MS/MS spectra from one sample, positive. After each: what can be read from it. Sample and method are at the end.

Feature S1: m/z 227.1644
149.133 100 C11H17+
195.138 85 C12H19O2+
135.117 68 C10H15+
81.070 54 C6H9+
95.086 45 C7H11+
177.128 44 C12H17O+
159.117 43
93.070 41 C7H9+
121.101 39 C9H13+
177.164 39
107.086 33 C8H11+
67.054 27 C5H7+
109.101 26 C8H13+
83.086 26 C6H11+
Call: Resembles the [M+H]+ spectrum of Methyl jasmonate (CCC=CCC1C(=O)CCC1CC(=O)OC, m/z 225.1485); the precursor differs by +H2. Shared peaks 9, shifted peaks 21. So [M+H]+ of C13H22O3. The formula is firmer than the structure. Eluted at 20.0 min.

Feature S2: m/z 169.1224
107.086 100 C8H11+
123.117 63 C9H15+
109.101 59 C8H13+
151.112 58 C10H15O+
81.070 48 C6H9+
95.086 43 C7H11+
109.065 39 C7H9O+
93.070 36 C7H9+
133.101 33 C10H13+
169.122 33 C10H17O2+ precursor
123.081 16 C8H11O+
67.054 13 C5H7+
151.148 12
69.070 12 C5H9+
Call: Composition C10H17O2+; not identified further. (p = 1.00). Eluted at 19.9 min.

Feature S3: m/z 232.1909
183.138 100 C11H19O2+
155.143 72 C10H19O+
218.147 26
140.115 18
122.105 11
139.112 8 C9H15O+
147.117 8 C11H15+
215.164 6 C12H23O3+
201.149 5 C11H21O3+
121.101 5 C9H13+
81.070 4 C6H9+
165.128 4
172.141 3
150.100 3
Call: Likely formula C12H22O3 ([M+NH4]+, ion C12H26NO3+). (p = 0.99). Eluted at 19.8 min.

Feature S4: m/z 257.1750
225.149 100 C13H21O3+
189.128 78 C13H17O+
207.138 78 C13H19O2+
161.133 73 C12H17+
225.104 66
133.101 65 C10H13+
95.086 61 C7H11+
179.143 56 C12H19O+
197.133 56
147.117 51 C11H15+
193.123 49 C12H17O2+
239.165 49 C14H23O3+
257.175 48 C14H25O4+ precursor
119.086 41 C9H11+
Call: Composition C14H25O4+; not identified further. (p = 1.00). Eluted at 19.8 min.

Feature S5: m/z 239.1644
207.138 100 C13H19O2+
207.102 77
239.164 77 C14H23O3+ precursor
161.133 71 C12H17+
165.128 63 C11H17O+
147.117 43 C11H15+
179.143 38 C12H19O+
189.128 32 C13H17O+
119.086 32 C9H11+
221.154 29 C14H21O2+
133.101 25 C10H13+
95.086 24 C7H11+
121.101 24 C9H13+
81.070 23 C6H9+
Call: Composition C14H23O3+; not identified further. (p = 1.00). Eluted at 20.0 min.

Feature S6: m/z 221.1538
221.154 100 C14H21O2+ precursor
175.148 50 C13H19+
189.091 50
193.159 41 C13H21O+
161.096 31 C11H13O+
119.086 28 C9H11+
161.133 26 C12H17+
133.101 25 C10H13+
203.143 24 C14H19O+
147.117 22 C11H15+
107.086 20 C8H11+
165.091 17 C10H13O2+
109.101 15 C8H13+
121.101 14 C9H13+
Call: Composition C14H21O2+; not identified further. (p = 1.00). Eluted at 19.8 min.

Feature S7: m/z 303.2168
221.154 100 C14H21O2+
175.148 42 C13H19+
193.159 33 C13H21O+
203.143 29 C14H19O+
217.195 27
253.180 27 C15H25O3+
235.206 23
95.086 20 C7H11+
185.133 18 C14H17+
119.086 17 C9H11+
133.101 16 C10H13+
161.133 14 C12H17+
81.070 13 C6H9+
271.191 13 C15H27O4+
Call: Likely formula C16H30O5 ([M+H]+, ion C16H31O5+). (p = 0.98). Eluted at 19.9 min.

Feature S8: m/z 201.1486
123.117 100 C9H15+
81.070 46 C6H9+
169.122 43 C10H17O2+
109.101 39 C8H13+
133.101 34 C10H13+
95.086 34 C7H11+
187.133 29 C10H19O3+
141.128 26 C9H17O+
155.143 25 C10H19O+
137.133 21 C10H17+
201.148 21 C11H21O3+ precursor
151.076 20
151.112 19 C10H15O+
141.091 19 C8H13O2+
Call: Likely formula C11H20O3 ([M+H]+, ion C11H21O3+). (p = 0.96). Eluted at 19.8 min.

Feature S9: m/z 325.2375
275.201 100 C18H27O2+
289.217 56 C19H29O2+
307.227 50 C19H31O3+
325.233 49
95.086 47 C7H11+
293.175 45
275.164 40
121.101 39 C9H13+
133.101 37 C10H13+
147.117 33 C11H15+
119.086 33 C9H11+
109.101 33 C8H13+
257.191 31 C18H25O+
159.117 31 C12H15+
Call: Composition C19H33O4+; not identified further. (p = 1.00). Eluted at 19.9 min.

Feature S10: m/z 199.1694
149.133 100 C11H17+
167.143 94 C11H19O+
83.086 73 C6H11+
69.070 72 C5H9+
111.117 35 C8H15+
121.101 34 C9H13+
107.086 29 C8H11+
97.101 28 C7H13+
125.133 27 C9H17+
93.070 26 C7H9+
95.086 23 C7H11+
111.081 22 C7H11O+
199.170 22 C12H23O2+ precursor
97.065 19 C6H9O+
Call: Composition C12H23O2+; not identified further. (p = 1.00). Eluted at 20.0 min.

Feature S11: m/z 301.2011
173.118 100 C9H17O3+
251.201 56
109.101 56 C8H13+
99.081 44 C6H11O+
137.096 42 C9H13O+
95.086 27 C7H11+
255.160 27 C14H23O4+
71.086 25 C5H11+
135.117 21 C10H15+
209.154 21 C13H21O2+
155.107 18 C9H15O2+
119.086 18 C9H11+
187.133 17 C10H19O3+
237.149 15 C14H21O3+
Call: Likely formula C16H28O5 ([M+H]+, ion C16H29O5+). (p = 0.84). Eluted at 20.0 min.

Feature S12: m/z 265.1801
265.180 100 C16H25O3+ precursor
233.154 65 C15H21O2+
205.159 40 C14H21O+
205.123 35 C13H17O2+
149.024 31
247.170 30 C16H23O2+
233.118 27
95.086 23 C7H11+
187.148 21 C14H19+
145.101 20 C11H13+
135.081 18 C9H11O+
109.101 18 C8H13+
121.101 18 C9H13+
191.143 17 C13H19O+
Call: Composition C16H25O3+; not identified further. (p = 1.00). Eluted at 19.9 min.

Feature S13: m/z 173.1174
109.101 100 C8H13+
95.086 56 C7H11+
67.054 44 C5H7+
173.118 21 C9H17O3+ precursor
131.086 15
145.101 12
141.091 11
155.107 10 C9H15O2+
113.096 9 C7H13O+
113.060 8 C6H9O2+
81.070 7 C6H9+
119.086 7 C9H11+
137.096 7 C9H13O+
85.065 6 C5H9O+
Call: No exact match. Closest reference: FA 9:2 ([M+H]+ 155.1067), shifted by +18.0106 (+H2O). (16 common, 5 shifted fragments) That gives C9H17O3+. Treat the relationship as a lead only. Eluted at 19.9 min.

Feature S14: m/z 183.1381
155.143 100 C10H19O+
71.049 12 C4H7O+
113.096 12 C7H13O+
85.101 10 C6H13+
95.086 10 C7H11+
81.070 7 C6H9+
105.034 5
183.138 5 C11H19O2+ precursor
123.117 2
109.101 2
Call: Composition C11H19O2+; not identified further. (p = 1.00). Eluted at 19.8 min.

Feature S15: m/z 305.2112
305.211 100 C19H29O3+ precursor
273.185 82 C18H25O2+
245.154 42 C16H21O2+
237.149 34 C14H21O3+
163.112 32 C11H15O+
273.150 32
216.146 29
95.086 26 C7H11+
287.164 26
185.133 23 C14H17+
133.101 23 C10H13+
227.143 22 C16H19O+
213.128 22
231.138 21 C15H19O2+
Call: Composition C19H29O3+; not identified further. (p = 1.00). Eluted at 19.8 min.

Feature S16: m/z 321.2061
205.123 100 C13H17O2+
321.205 51 C19H29O4+ precursor
289.180 45 C18H25O3+
191.107 14 C12H15O2+
271.169 12 C18H23O2+
219.138 11 C14H19O2+
261.185 9 C17H25O2+
85.065 8 C5H9O+
303.195 8 C19H27O3+
163.076 7 C10H11O2+
229.123 6
261.150 6 C16H21O3+
95.086 6 C7H11+
57.070 5 C4H9+
Call: Composition C19H29O4+; not identified further. (p = 0.99). Eluted at 20.0 min.

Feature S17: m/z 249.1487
217.123 100 C14H17O2+
249.149 65 C15H21O3+ precursor
189.128 58 C13H17O+
218.147 41
171.117 38 C13H15+
173.133 36 C13H17+
133.101 35 C10H13+
231.175 31
135.117 31 C10H15+
93.070 29 C7H9+
147.117 29 C11H15+
235.110 28
131.086 26 C10H11+
121.101 24 C9H13+
Call: Composition C15H21O3+; not identified further. (p = 1.00). Eluted at 19.9 min.

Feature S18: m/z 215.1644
183.138 100 C11H19O2+
215.164 79 C12H23O3+ precursor
95.086 66 C7H11+
71.049 57 C4H7O+
161.133 48 C12H17+
151.148 37 C11H19+
123.117 35 C9H15+
155.143 34 C10H19O+
81.070 30 C6H9+
137.133 27 C10H17+
109.101 25 C8H13+
169.159 19 C11H21O+
147.117 17 C11H15+
57.034 16 C3H5O+
Call: Composition C12H23O3+; not identified further. (p = 1.00). Eluted at 20.0 min.

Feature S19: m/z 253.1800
197.117 100 C11H17O3+
141.055 33 C7H9O3+
253.180 31 C15H25O3+ precursor
179.107 13 C11H15O2+
221.154 8 C14H21O2+
57.070 5 C4H9+
137.096 4 C9H13O+
175.148 4 C13H19+
123.044 4
235.170 4
97.029 3
119.086 3
193.159 3
133.101 3
Call: Composition C15H25O3+; not identified further. May be an in-source fragment. (p = 1.00). Eluted at 19.9 min.

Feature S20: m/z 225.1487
155.070 100 C8H11O3+
109.065 27 C7H9O+
127.076 23 C7H11O2+
71.086 16 C5H11+
81.070 12 C6H9+
193.123 12 C12H17O2+
173.081 12
225.149 10 C13H21O3+ precursor
109.101 9 C8H13+
147.117 9 C11H15+
85.065 8 C5H9O+
123.117 8 C9H15+
95.086 6 C7H11+
111.081 5 C7H11O+
Call: Composition C13H21O3+; not identified further. (p = 1.00). Eluted at 20.0 min.

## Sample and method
Source given for the study: environmental samples
Sample: method: laboratory 24; material: algae extract 45% in marine DOM; extract: PPL solid-phase extraction
Project: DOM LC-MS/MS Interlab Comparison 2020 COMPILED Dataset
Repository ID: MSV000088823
